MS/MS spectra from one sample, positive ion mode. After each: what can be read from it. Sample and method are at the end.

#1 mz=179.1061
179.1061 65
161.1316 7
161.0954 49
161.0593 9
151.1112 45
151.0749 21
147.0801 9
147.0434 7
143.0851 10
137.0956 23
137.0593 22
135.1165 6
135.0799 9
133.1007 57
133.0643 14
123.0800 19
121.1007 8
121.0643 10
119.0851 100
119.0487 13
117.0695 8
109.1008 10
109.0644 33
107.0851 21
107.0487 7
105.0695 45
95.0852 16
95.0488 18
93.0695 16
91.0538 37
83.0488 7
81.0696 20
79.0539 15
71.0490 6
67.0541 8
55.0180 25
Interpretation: Composition C11H15O2+; not identified further. Observed at 6.9 min.
Fragment ions: 179.1061 = C11H15O2+ (precursor); 161.0954 = C11H13O+ loss of H2O; 151.1112 = C10H15O+ loss of CO; 151.0749 = C9H11O2+ loss of C2H4; 147.0801 = C10H11O+ loss of CH4O; 143.0851 = C11H11+ loss of 2 H2O; 137.0956 = C9H13O+ loss of C2H2O; 137.0593 = C8H9O2+ loss of C3H6; 135.1165 = C10H15+ loss of CO2; 135.0799 = C9H11O+ loss of C2H4O; 133.1007 = C10H13+ loss of CH2O2; 133.0643 = C9H9O+ loss of C2H6O; 123.0800 = C8H11O+ loss of C3H4O; 121.1007 = C9H13+ loss of C2H2O2; 121.0643 = C8H9O+ loss of C3H6O; 119.0851 = C9H11+ loss of C2H4O2; 119.0487 = C8H7O+ loss of C3H8O; 117.0695 = C9H9+ loss of C2H6O2; 109.1008 = C8H13+ loss of C3H2O2; 109.0644 = C7H9O+ loss of C4H6O; 107.0851 = C8H11+ loss of C3H4O2; 107.0487 = C7H7O+ loss of C4H8O; 105.0695 = C8H9+ loss of C3H6O2; 95.0852 = C7H11+ loss of C4H4O2; 95.0488 = C6H7O+ loss of C5H8O; 93.0695 = C7H9+ loss of C4H6O2; 91.0538 = C7H7+ loss of C4H8O2; 83.0488 = C5H7O+ loss of C6H8O; 81.0696 = C6H9+ loss of C5H6O2; 79.0539 = C6H7+ loss of C5H8O2; 71.0490 = C4H7O+ loss of C7H8O; 67.0541 = C5H7+ loss of C6H8O2; 55.0180 = C3H3O+ loss of C8H12O

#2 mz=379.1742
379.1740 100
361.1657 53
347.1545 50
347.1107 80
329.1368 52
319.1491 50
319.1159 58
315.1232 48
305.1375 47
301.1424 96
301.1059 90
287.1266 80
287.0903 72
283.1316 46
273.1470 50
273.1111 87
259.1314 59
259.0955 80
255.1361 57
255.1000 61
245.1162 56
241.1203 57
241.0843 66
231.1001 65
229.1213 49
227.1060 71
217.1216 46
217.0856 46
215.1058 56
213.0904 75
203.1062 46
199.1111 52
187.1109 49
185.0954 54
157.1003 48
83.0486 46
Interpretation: C20H27O7+; most likely C20H26O7 as [M+H]+. No structure assigned. Observed at 6.9 min.
Fragment ions: 379.1740 = C20H27O7+ (precursor); 329.1368 = C19H21O5+ loss of CH6O2; 319.1159 = C17H19O6+ loss of C3H8O; 305.1375 = C17H21O5+ loss of C3H6O2; 301.1424 = C18H21O4+ loss of C2H6O3; 301.1059 = C17H17O5+ loss of C3H10O2; 287.1266 = C17H19O4+ loss of C3H8O3; 283.1316 = C18H19O3+ loss of C2H8O4; 273.1470 = C17H21O3+ loss of C3H6O4; 273.1111 = C16H17O4+ loss of C4H10O3; 259.1314 = C16H19O3+ loss of C4H8O4; 259.0955 = C15H15O4+ loss of C5H12O3; 245.1162 = C15H17O3+ loss of C5H10O4; 231.1001 = C14H15O3+ loss of C6H12O4; 229.1213 = C15H17O2+ loss of C5H10O5; 227.1060 = C15H15O2+ loss of C5H12O5; 217.1216 = C14H17O2+ loss of C6H10O5; 217.0856 = C13H13O3+ loss of C7H14O4; 215.1058 = C14H15O2+ loss of C6H12O5; 213.0904 = C14H13O2+ loss of C6H14O5; 203.1062 = C13H15O2+ loss of C7H12O5; 199.1111 = C14H15O+ loss of C6H12O6; 187.1109 = C13H15O+ loss of C7H12O6; 185.0954 = C13H13O+ loss of C7H14O6; 157.1003 = C12H13+; 83.0486 = C5H7O+

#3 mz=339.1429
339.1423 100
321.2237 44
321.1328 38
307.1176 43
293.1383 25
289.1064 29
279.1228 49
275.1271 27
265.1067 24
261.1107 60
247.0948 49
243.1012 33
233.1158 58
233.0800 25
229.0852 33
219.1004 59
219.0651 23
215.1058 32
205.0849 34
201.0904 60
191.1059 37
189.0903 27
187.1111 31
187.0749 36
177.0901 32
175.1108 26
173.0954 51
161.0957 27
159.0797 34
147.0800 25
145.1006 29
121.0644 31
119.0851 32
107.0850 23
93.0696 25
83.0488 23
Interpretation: C17H23O7+; most likely C17H22O7 as [M+H]+. No structure assigned. Observed at 6.9 min.
Fragment ions: 339.1423 = C17H23O7+ (precursor); 321.1328 = C17H21O6+ loss of H2O; 307.1176 = C16H19O6+ loss of CH4O; 293.1383 = C16H21O5+ loss of CH2O2; 289.1064 = C16H17O5+ loss of CH6O2; 279.1228 = C15H19O5+ loss of C2H4O2; 275.1271 = C16H19O4+ loss of CH2O2 + H2O; 265.1067 = C14H17O5+ loss of C3H6O2; 261.1107 = C15H17O4+ loss of C2H6O3; 247.0948 = C14H15O4+ loss of C3H8O3; 243.1012 = C15H15O3+ loss of C2H8O4; 233.1158 = C14H17O3+ loss of C3H6O4; 233.0800 = C13H13O4+ loss of C4H10O3; 229.0852 = C14H13O3+ loss of C3H10O4; 219.1004 = C13H15O3+ loss of C4H8O4; 219.0651 = C12H11O4+ loss of C5H12O3; 215.1058 = C14H15O2+ loss of C3H8O5; 205.0849 = C12H13O3+ loss of C5H10O4; 201.0904 = C13H13O2+ loss of C4H10O5; 191.1059 = C12H15O2+ loss of C5H8O5; 189.0903 = C12H13O2+ loss of C5H10O5; 187.1111 = C13H15O+ loss of C4H8O6; 187.0749 = C12H11O2+ loss of C5H12O5; 177.0901 = C11H13O2+ loss of C6H10O5; 175.1108 = C12H15O+ loss of C5H8O6; 173.0954 = C12H13O+ loss of C5H10O6; 161.0957 = C11H13O+ loss of C6H10O6; 159.0797 = C11H11O+ loss of C6H12O6; 147.0800 = C10H11O+ loss of C7H12O6; 145.1006 = C11H13+ loss of C6H10O7; 121.0644 = C8H9O+; 119.0851 = C9H11+; 107.0850 = C8H11+; 93.0696 = C7H9+; 83.0488 = C5H7O+

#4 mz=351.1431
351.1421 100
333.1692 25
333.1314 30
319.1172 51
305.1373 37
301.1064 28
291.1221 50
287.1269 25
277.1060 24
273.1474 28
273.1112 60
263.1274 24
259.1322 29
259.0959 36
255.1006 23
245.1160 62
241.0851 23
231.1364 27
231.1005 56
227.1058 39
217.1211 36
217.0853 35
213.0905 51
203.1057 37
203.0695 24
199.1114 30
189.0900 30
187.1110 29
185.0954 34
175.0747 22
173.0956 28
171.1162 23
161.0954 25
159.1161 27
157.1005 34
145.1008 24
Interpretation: Composition C18H23O7+; not identified further. Observed at 6.8 min.
Fragment ions: 351.1421 = C18H23O7+ (precursor); 333.1314 = C18H21O6+ loss of H2O; 319.1172 = C17H19O6+ loss of CH4O; 305.1373 = C17H21O5+ loss of CH2O2; 301.1064 = C17H17O5+ loss of CH6O2; 291.1221 = C16H19O5+ loss of C2H4O2; 287.1269 = C17H19O4+ loss of CH2O2 + H2O; 277.1060 = C15H17O5+ loss of C3H6O2; 273.1474 = C17H21O3+ loss of CH2O4; 273.1112 = C16H17O4+ loss of C2H6O3; 263.1274 = C15H19O4+ loss of C3H4O3; 259.1322 = C16H19O3+ loss of C2H4O4; 259.0959 = C15H15O4+ loss of C3H8O3; 255.1006 = C16H15O3+ loss of C2H8O4; 245.1160 = C15H17O3+ loss of C3H6O4; 241.0851 = C15H13O3+ loss of C3H10O4; 231.1364 = C15H19O2+ loss of C3H4O5; 231.1005 = C14H15O3+ loss of C4H8O4; 227.1058 = C15H15O2+ loss of C3H8O5; 217.1211 = C14H17O2+ loss of C4H6O5; 217.0853 = C13H13O3+ loss of C5H10O4; 213.0905 = C14H13O2+ loss of C4H10O5; 203.1057 = C13H15O2+ loss of C5H8O5; 203.0695 = C12H11O3+ loss of C6H12O4; 199.1114 = C14H15O+ loss of C4H8O6; 189.0900 = C12H13O2+ loss of C6H10O5; 187.1110 = C13H15O+ loss of C5H8O6; 185.0954 = C13H13O+ loss of C5H10O6; 175.0747 = C11H11O2+ loss of C7H12O5; 173.0956 = C12H13O+ loss of C6H10O6; 171.1162 = C13H15+ loss of C5H8O7; 161.0954 = C11H13O+ loss of C7H10O6; 159.1161 = C12H15+ loss of C6H8O7; 157.1005 = C12H13+ loss of C6H10O7; 145.1008 = C11H13+

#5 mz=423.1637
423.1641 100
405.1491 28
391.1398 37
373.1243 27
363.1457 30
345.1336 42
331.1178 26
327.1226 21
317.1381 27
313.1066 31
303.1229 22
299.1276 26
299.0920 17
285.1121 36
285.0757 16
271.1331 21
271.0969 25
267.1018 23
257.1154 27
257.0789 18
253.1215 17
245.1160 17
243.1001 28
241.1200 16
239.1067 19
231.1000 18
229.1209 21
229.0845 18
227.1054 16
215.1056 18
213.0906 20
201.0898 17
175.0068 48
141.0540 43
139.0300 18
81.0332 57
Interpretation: C21H27O9+; most likely C21H26O9 as [M+H]+. No structure assigned. Observed at 6.9 min.
Fragment ions: 423.1641 = C21H27O9+ (precursor); 331.1178 = C18H19O6+ loss of C3H8O3; 327.1226 = C19H19O5+ loss of C2H8O4; 317.1381 = C18H21O5+ loss of C3H6O4; 313.1066 = C18H17O5+ loss of C3H10O4; 303.1229 = C17H19O5+ loss of C4H8O4; 299.1276 = C18H19O4+ loss of C3H8O5; 285.1121 = C17H17O4+ loss of C4H10O5; 271.1331 = C17H19O3+ loss of C4H8O6; 253.1215 = C17H17O2+ loss of C4H10O7; 245.1160 = C15H17O3+ loss of C6H10O6; 243.1001 = C15H15O3+ loss of C6H12O6; 239.1067 = C16H15O2+ loss of C5H12O7; 229.1209 = C15H17O2+ loss of C6H10O7; 229.0845 = C14H13O3+ loss of C7H14O6; 227.1054 = C15H15O2+ loss of C6H12O7; 215.1056 = C14H15O2+; 213.0906 = C14H13O2+; 201.0898 = C13H13O2+; 141.0540 = C7H9O3+; 81.0332 = C5H5O+

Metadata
Source given for the study: environmental samples
Sample metadata: extract: PPL solid-phase extraction; method: laboratory 16; material: algae extract 45% in marine DOM
Study: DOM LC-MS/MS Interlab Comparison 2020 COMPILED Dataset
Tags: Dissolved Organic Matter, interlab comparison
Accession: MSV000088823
